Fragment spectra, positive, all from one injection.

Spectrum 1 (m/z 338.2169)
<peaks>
338.219 : 833 [C15H32NO7+ (precursor)],
321.135 : 60,
320.189 : 46,
320.152 : 59,
303.124 : 44,
293.092 : 246,
266.196 : 76 [C12H28NO5+ (loss of C3H4O2)],
266.105 : 157,
265.097 : 191,
204.086 : 50,
189.112 : 194 [C9H17O4+ (loss of C6H15NO3)],
187.096 : 111,
131.070 : 365 [C6H11O3+],
115.076 : 999 [C6H11O2+],
113.060 : 453 [C6H9O2+],
103.076 : 41 [C5H11O2+],
97.065 : 226 [C6H9O+],
95.050 : 56 [C6H7O+],
83.050 : 49 [C5H7O+],
75.045 : 293 [C3H7O2+]
</peaks>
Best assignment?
Likely formula C15H28O7 ([M+NH4]+, ion C15H32NO7+). Elutes at 4.1 min.
Chance of each structure for C15H28O7 [M+NH4]+: 0.20 1,3-bis[(2,2-dimethyl-1,3-dioxan-5-yl)oxy]propan-2-ol, CC1(C)OCC(OCC(O)COC2COC(C)(C)OC2)CO1; 0.11 1,3-bis[(2,2-dimethyl-1,3-dioxolan-4-yl)methoxy]propan-2-ol, CC1(C)OCC(COCC(O)COCC2COC(C)(C)O2)O1; 0.69 something else

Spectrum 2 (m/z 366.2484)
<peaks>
366.249 : 999 [C17H36NO7+ (precursor)],
348.238 : 22 [C17H34NO6+ (loss of H2O)],
294.227 : 277 [C14H32NO5+ (loss of C3H4O2)],
178.144 : 25 [C8H20NO3+ (loss of C9H16O4)],
160.133 : 55 [C8H18NO2+],
131.070 : 43 [C6H11O3+],
120.102 : 22 [C5H14NO2+],
103.076 : 18 [C5H11O2+],
102.092 : 341 [C5H12NO+],
84.081 : 47 [C5H10N+]
</peaks>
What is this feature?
Ion formula probably C17H36NO7+. Elutes at 4.1 min.

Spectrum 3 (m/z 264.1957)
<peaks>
264.196 : 999 [C16H26NO2+ (precursor)],
246.185 : 788 [C16H24NO+ (loss of H2O)],
246.149 : 56,
246.113 : 49,
201.127 : 129 [C14H17O+ (loss of C2H9NO)],
159.081 : 60,
145.065 : 41 [C10H9O+ (loss of C6H17NO)],
133.065 : 155 [C9H9O+ (loss of C7H17NO)],
107.049 : 186
</peaks>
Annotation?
[M+H]+ of C16H25NO2. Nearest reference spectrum Desvenlafaxine, CN(C)CC(c1ccc(O)cc1)C1(O)CCCCC1; the fit is partial, so an isomer is as likely. Class: Organooxygen compounds. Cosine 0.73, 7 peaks. Elutes at 4.2 min.

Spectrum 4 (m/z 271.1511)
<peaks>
271.151 : 476 [C10H19N6O3+ (precursor)],
253.097 : 60,
195.099 : 460 [C7H11N6O+ (loss of C3H8O2)],
182.096 : 515,
177.088 : 43 [C7H9N6+ (loss of C3H10O3)],
167.073 : 78,
165.088 : 999 [C6H9N6+ (loss of C4H10O3)],
163.073 : 860,
90.092 : 48 [C4H12NO+ (loss of C6H7N5O2)]
</peaks>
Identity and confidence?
Composition C10H19N6O3+; not identified further. This ion alone may not settle the call. Elutes at 4.3 min.

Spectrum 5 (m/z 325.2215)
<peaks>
307.157 : 110,
307.116 : 101,
289.143 : 102,
267.180 : 102 [C12H27O6+ (loss of C3H6O)],
261.110 : 75,
249.170 : 88 [C12H25O5+ (loss of C3H8O2)],
248.036 : 234,
247.132 : 71,
191.127 : 316 [C9H19O4+ (loss of C6H14O3)],
187.111 : 72,
173.117 : 323 [C9H17O3+ (loss of C6H16O4)],
164.071 : 73,
159.117 : 72 [C12H15+ (loss of C3H18O7)],
150.077 : 169,
145.101 : 82 [C11H13+ (loss of C4H20O7)],
133.086 : 999 [C6H13O3+ (loss of C9H20O4)],
117.091 : 184 [C6H13O2+],
117.055 : 182 [C5H9O3+],
115.076 : 640 [C6H11O2+],
113.060 : 311 [C6H9O2+],
107.086 : 72 [C8H11+],
103.076 : 80 [C5H11O2+],
99.081 : 244 [C6H11O+],
97.065 : 328 [C6H9O+],
91.039 : 94 [C3H7O3+],
89.060 : 311 [C4H9O2+],
85.065 : 75 [C5H9O+],
75.045 : 745 [C3H7O2+]
</peaks>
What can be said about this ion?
Likely formula C15H32O7 ([M+H]+, ion C15H33O7+). Elutes at 4.4 min.

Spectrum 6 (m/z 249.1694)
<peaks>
175.087 : 145,
157.050 : 141,
117.091 : 61 [C6H13O2+ (loss of C6H12O3)],
115.076 : 999 [C6H11O2+ (loss of C6H14O3)],
97.065 : 341 [C6H9O+ (loss of C6H16O4)],
75.045 : 110 [C3H7O2+ (loss of C9H18O3)]
</peaks>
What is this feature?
Likely formula C12H24O5 ([M+H]+, ion C12H25O5+). Elutes at 4.4 min.

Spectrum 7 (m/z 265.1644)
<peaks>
265.161 : 81,
247.189 : 49,
247.133 : 113,
247.097 : 63,
229.122 : 62,
219.138 : 59,
219.101 : 47,
205.122 : 70,
205.085 : 61,
201.127 : 67,
189.091 : 45,
187.112 : 63,
175.133 : 136 [C9H19O3+ (loss of C3H6O3)],
173.096 : 56,
159.117 : 58,
159.080 : 45,
145.101 : 51 [C11H13+ (loss of CH12O6)],
131.070 : 999 [C6H11O3+ (loss of C6H14O3)],
117.091 : 468 [C6H13O2+ (loss of C6H12O4)],
116.079 : 333,
115.076 : 427 [C6H11O2+ (loss of C6H14O4)],
103.076 : 130 [C5H11O2+ (loss of C7H14O4)],
98.069 : 66,
98.061 : 57,
97.065 : 114 [C6H9O+ (loss of C6H16O5)]
</peaks>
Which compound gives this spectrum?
Composition C12H25O6+; not identified further. Elutes at 4.4 min.

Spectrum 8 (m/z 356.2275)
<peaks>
339.200 : 51,
191.128 : 41 [C9H19O4+ (loss of C6H15NO4)],
161.081 : 50 [C7H13O4+ (loss of C8H21NO4)],
147.102 : 46 [C7H15O3+],
133.086 : 157 [C6H13O3+],
117.055 : 999 [C5H9O3+],
103.076 : 51 [C5H11O2+],
89.060 : 262 [C4H9O2+],
87.045 : 58 [C4H7O2+]
</peaks>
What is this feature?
Likely formula C15H30O8 ([M+NH4]+, ion C15H34NO8+). Elutes at 4.4 min.
Chance of each structure for C15H30O8 [M+NH4]+: 0.18 CCOCCOCCOCCOCCOCCOCC(=O)OC; 0.09 COCCOCCOCCOCCOCCOCCC(=O)OC; 0.03 CCOC(=O)COCCOCCOCCOCCOCCOC; 0.70 something else

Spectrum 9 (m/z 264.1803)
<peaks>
246.185 : 81,
165.054 : 42,
115.076 : 999 [C6H11O2+ (loss of C6H15NO3)],
97.065 : 240 [C6H9O+ (loss of C6H17NO4)]
</peaks>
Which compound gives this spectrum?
Likely formula C12H22O5 ([M+NH4]+, ion C12H26NO5+). Elutes at 4.4 min.

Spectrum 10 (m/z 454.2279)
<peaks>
454.228 : 999 [C19H36NO11+ (precursor)],
436.218 : 65 [C19H34NO10+ (loss of H2O)],
364.197 : 72 [C16H30NO8+ (loss of C3H6O3)],
350.181 : 75 [C15H28NO8+ (loss of C4H8O3)],
332.170 : 172 [C15H26NO7+ (loss of C4H10O4)],
306.154 : 169 [C13H24NO7+ (loss of C6H12O4)],
210.113 : 31 [C11H16NO3+],
186.112 : 52 [C9H16NO3+],
172.097 : 85 [C8H14NO3+],
160.097 : 544 [C7H14NO3+],
146.081 : 54 [C6H12NO3+],
138.091 : 27 [C8H12NO+],
117.055 : 184 [C5H9O3+],
112.076 : 59 [C6H10NO+],
86.061 : 29 [C4H8NO+],
82.066 : 30 [C5H8N+]
</peaks>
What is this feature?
Composition C19H36NO11+; not identified further. Class: Carboxylic acids and derivatives. Elutes at 4.5 min.

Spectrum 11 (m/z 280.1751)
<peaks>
263.150 : 54 [C12H23O6+ (loss of NH3)],
191.128 : 75 [C9H19O4+ (loss of C3H7NO2)],
146.081 : 79,
133.086 : 247 [C6H13O3+ (loss of C6H13NO3)],
131.070 : 542 [C6H11O3+ (loss of C6H15NO3)],
115.076 : 999 [C6H11O2+ (loss of C6H15NO4)],
103.076 : 82 [C5H11O2+ (loss of C7H15NO4)],
97.065 : 199 [C6H9O+ (loss of C6H17NO5)],
75.045 : 317 [C3H7O2+]
</peaks>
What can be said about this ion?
Likely formula C12H22O6 ([M+NH4]+, ion C12H26NO6+). Elutes at 4.5 min.

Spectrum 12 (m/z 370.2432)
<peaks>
370.244 : 676 [C16H36NO8+ (precursor)],
353.160 : 148,
353.123 : 84,
335.150 : 273,
335.113 : 134,
317.139 : 161,
307.149 : 60,
289.144 : 117,
275.128 : 63,
271.134 : 94,
247.132 : 55,
245.119 : 60,
243.138 : 56,
229.122 : 58,
161.081 : 95 [C7H13O4+],
157.086 : 370 [C8H13O3+],
147.102 : 165 [C7H15O3+],
147.065 : 54 [C6H11O4+],
133.086 : 245 [C6H13O3+],
131.070 : 96 [C6H11O3+],
117.055 : 999 [C5H9O3+],
103.076 : 409 [C5H11O2+],
103.039 : 741 [C4H7O3+],
101.060 : 285 [C5H9O2+],
99.081 : 337 [C6H11O+],
89.060 : 332 [C4H9O2+],
87.045 : 123 [C4H7O2+],
81.071 : 163 [C6H9+]
</peaks>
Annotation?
Likely formula C16H32O8 ([M+NH4]+, ion C16H36NO8+). Class: Carboxylic acids and derivatives. Elutes at 4.5 min.

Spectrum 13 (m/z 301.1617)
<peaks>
239.125 : 60 [C9H15N6O2+ (loss of C2H6O2)],
229.105 : 41 [C7H13N6O3+ (loss of C4H8O)],
225.109 : 45 [C8H13N6O2+ (loss of C3H8O2)],
209.114 : 51 [C8H13N6O+ (loss of C3H8O3)],
207.099 : 46 [C8H11N6O+ (loss of C3H10O3)],
195.099 : 158 [C7H11N6O+ (loss of C4H10O3)],
177.088 : 149,
163.073 : 999 [C6H7N6+ (loss of C5H14O4)],
151.073 : 44
</peaks>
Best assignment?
Likely formula C11H20N6O4 ([M+H]+, ion C11H21N6O4+). Elutes at 4.7 min.
Chance of each structure: 0.18 COCNc1nc(N(CO)COC)nc(N(CO)COC)n1 as [M+H-H2O]+; 0.07 COCNc1nc(NC(C)=O)nc(N(COC)COC)n1 as [M+H]+; 0.06 COCN(CO)c1nc(NCO)nc(N(COC)COC)n1 as [M+H-H2O]+; 0.04 COCNc1nc(N(C)COC)nc(N(C=O)COC)n1 as [M+H]+; 0.65 something else

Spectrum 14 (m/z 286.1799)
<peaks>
286.180 : 533 [C18H24NO2+ (precursor)],
194.118 : 89 [C11H16NO2+ (loss of C7H8)],
181.101 : 147 [C14H13+ (loss of C4H11NO2)],
178.123 : 237 [C11H16NO+ (loss of C7H8O)],
91.055 : 999 [C7H7+ (loss of C11H17NO2)]
</peaks>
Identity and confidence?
Likely formula C18H23NO2 ([M+H]+, ion C18H24NO2+). Class: Benzene and substituted derivatives. Elutes at 4.7 min.
Chance of each structure for C18H23NO2 [M+H]+: 0.18 2-[benzyl(2-phenylmethoxyethyl)amino]ethanol, OCCN(CCOCc1ccccc1)Cc1ccccc1; 0.82 something else

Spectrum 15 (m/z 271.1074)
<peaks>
254.081 : 528 [C15H12NO3+ (loss of NH3)],
253.097 : 92 [C15H13N2O2+ (loss of H2O)],
241.140 : 50,
210.091 : 663 [C14H12NO+ (loss of CH3NO2)],
209.114 : 138,
208.076 : 67 [C14H10NO+ (loss of CH5NO2)],
195.099 : 102,
182.096 : 203 [C13H12N+ (loss of C2H3NO3)],
180.081 : 999 [C13H10N+ (loss of C2H5NO3)],
177.088 : 70,
165.088 : 519,
163.072 : 183
</peaks>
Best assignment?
Tentative: 10,11-Dihydro-10,11-dihydroxycarbamazepine (C15H14N2O3, [M+H]+), NC(=O)N1c2ccccc2C(O)C(O)c2ccccc21, or a close isomer. Compound class: Organoheterocyclic compounds / Benzazepines. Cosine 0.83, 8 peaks. Elutes at 4.8 min.

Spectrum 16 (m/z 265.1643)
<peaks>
247.133 : 61,
205.080 : 51,
201.127 : 48,
173.096 : 67,
131.070 : 999 [C6H11O3+ (loss of C6H14O3)],
117.091 : 102 [C6H13O2+ (loss of C6H12O4)],
105.070 : 56 [C8H9+ (loss of C4H16O6)],
103.076 : 179 [C5H11O2+ (loss of C7H14O4)]
</peaks>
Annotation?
Likely formula C12H24O6 ([M+H]+, ion C12H25O6+). Elutes at 4.8 min.
Chance of each structure for C12H24O6 [M+H]+: 0.10 2-[2-(2-hydroxypropoxy)propoxy]propyl 2-hydroxypropanoate, CC(O)COC(C)COC(C)COC(=O)C(C)O; 0.05 CC(O)COC(C)COC(C)COC(C)C(=O)O (in silico); 0.85 something else

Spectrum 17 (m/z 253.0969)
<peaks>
253.099 : 222 [C15H13N2O2+ (precursor)],
236.070 : 49 [C15H10NO2+ (loss of NH3)],
235.133 : 151,
235.097 : 56,
217.122 : 101,
210.091 : 756 [C14H12NO+ (loss of HNCO)],
208.076 : 74 [C14H10NO+ (loss of CH3NO)],
207.137 : 66,
207.102 : 84,
193.121 : 61,
193.085 : 64,
189.127 : 104,
189.090 : 53,
182.096 : 214 [C13H12N+ (loss of C2HNO2)],
180.081 : 999 [C13H10N+ (loss of C2H3NO2)],
175.111 : 110,
165.091 : 53,
161.096 : 83,
157.101 : 50 [C12H13+ (loss of C3N2O2)],
149.096 : 48,
147.117 : 83,
147.080 : 67,
133.101 : 85,
123.081 : 46,
121.101 : 48,
119.086 : 79,
107.086 : 56,
105.070 : 53 [C8H9+ (loss of C7H4N2O2)]
</peaks>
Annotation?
Likely formula C15H12N2O2 ([M+H]+, ion C15H13N2O2+). Elutes at 4.9 min.
Chance of each structure for C15H12N2O2 [M+H]+: 0.21 Oxcarbazepine, NC(=O)N1c2ccccc2CC(=O)c2ccccc21; 0.07 Carbamazepine-10,11-epoxide, NC(=O)N1c2ccccc2C2OC2c2ccccc21; 0.05 NC(=O)N1C2=CC3OC3C=C2C=Cc2ccccc21; 0.67 something else

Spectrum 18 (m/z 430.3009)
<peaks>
413.276 : 87 [C19H41O9+ (loss of NH3)],
355.232 : 44 [C16H35O8+ (loss of C3H9NO)],
273.123 : 307,
255.113 : 46,
240.022 : 230,
198.012 : 92,
191.128 : 87 [C9H19O4+],
177.112 : 92 [C8H17O4+],
147.102 : 233 [C7H15O3+],
133.086 : 622 [C6H13O3+],
131.070 : 91 [C6H11O3+],
117.055 : 410 [C5H9O3+],
103.076 : 257 [C5H11O2+],
101.060 : 73 [C5H9O2+],
89.060 : 999 [C4H9O2+],
87.045 : 115 [C4H7O2+]
</peaks>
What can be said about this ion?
Likely formula C19H40O9 ([M+NH4]+, ion C19H44NO9+). Class: Organooxygen compounds. Elutes at 4.9 min.

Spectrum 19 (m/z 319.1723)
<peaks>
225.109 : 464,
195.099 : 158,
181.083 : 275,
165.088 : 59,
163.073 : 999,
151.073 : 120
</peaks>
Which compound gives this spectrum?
Composition C13H28NaO7+; not identified further. This ion alone may not settle the call. Elutes at 4.9 min.

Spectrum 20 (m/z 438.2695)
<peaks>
438.270 : 999 [C20H40NO9+ (precursor)],
420.259 : 79 [C20H38NO8+ (loss of H2O)],
348.238 : 14 [C17H34NO6+ (loss of C3H6O3)],
228.123 : 16 [C11H18NO4+],
220.118 : 14 [C9H18NO5+],
204.123 : 20 [C9H18NO4+],
202.107 : 26 [C9H16NO4+],
190.107 : 22 [C8H16NO4+],
186.112 : 43 [C9H16NO3+],
172.097 : 32 [C8H14NO3+],
160.097 : 348 [C7H14NO3+],
146.081 : 71 [C6H12NO3+],
117.055 : 110 [C5H9O3+],
100.076 : 16 [C5H10NO+],
86.097 : 18 [C5H12N+],
86.061 : 29 [C4H8NO+]
</peaks>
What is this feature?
The ion is best explained as C20H40NO9+. Elutes at 4.9 min.

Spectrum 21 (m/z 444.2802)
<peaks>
177.112 : 76 [C8H17O4+],
161.081 : 65 [C7H13O4+],
133.086 : 242 [C6H13O3+],
131.070 : 83 [C6H11O3+],
117.055 : 999 [C5H9O3+],
103.039 : 160 [C4H7O3+],
89.060 : 329 [C4H9O2+],
87.045 : 58 [C4H7O2+]
</peaks>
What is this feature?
Likely formula C19H38O10 ([M+NH4]+, ion C19H42NO10+). Elutes at 4.9 min.

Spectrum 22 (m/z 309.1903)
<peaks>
291.167 : 52,
291.124 : 54,
245.116 : 46,
231.101 : 45,
203.106 : 41,
159.117 : 60 [C12H15+ (loss of C2H14O7)],
151.073 : 51,
131.070 : 96 [C6H11O3+ (loss of C8H18O4)],
126.091 : 49,
117.091 : 157 [C6H13O2+ (loss of C8H16O5)],
117.055 : 999 [C5H9O3+ (loss of C9H20O4)],
103.039 : 66 [C4H7O3+],
81.070 : 49 [C6H9+]
</peaks>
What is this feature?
Likely formula C14H28O7 ([M+H]+, ion C14H29O7+). Elutes at 4.9 min.

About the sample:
Source given for the study: environmental samples
Acquired on: Q Exactive
Study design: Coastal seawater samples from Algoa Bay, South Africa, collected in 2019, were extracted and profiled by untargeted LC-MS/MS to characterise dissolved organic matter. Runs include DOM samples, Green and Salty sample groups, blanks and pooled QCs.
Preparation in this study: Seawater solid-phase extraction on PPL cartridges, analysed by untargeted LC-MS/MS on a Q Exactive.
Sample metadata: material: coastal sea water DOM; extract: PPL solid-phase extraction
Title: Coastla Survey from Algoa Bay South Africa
